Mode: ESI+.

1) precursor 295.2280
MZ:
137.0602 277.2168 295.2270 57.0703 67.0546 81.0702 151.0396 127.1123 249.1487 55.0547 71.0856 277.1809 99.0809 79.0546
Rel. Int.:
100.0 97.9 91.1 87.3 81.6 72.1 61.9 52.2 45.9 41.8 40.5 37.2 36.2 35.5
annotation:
[C8H9O2+] [C18H29O2+] [C18H31O3+ precursor] [C4H9+] [C5H7+] [C6H9+] - [C8H15O+] - [C4H7+] [C5H11+] - [C6H11O+] [C6H7+]
Annotation?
The ion is C18H31O3+. Observed at 6.2 min.

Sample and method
Source: Mus musculus
Mass spectrometer: Q Exactive
Dataset: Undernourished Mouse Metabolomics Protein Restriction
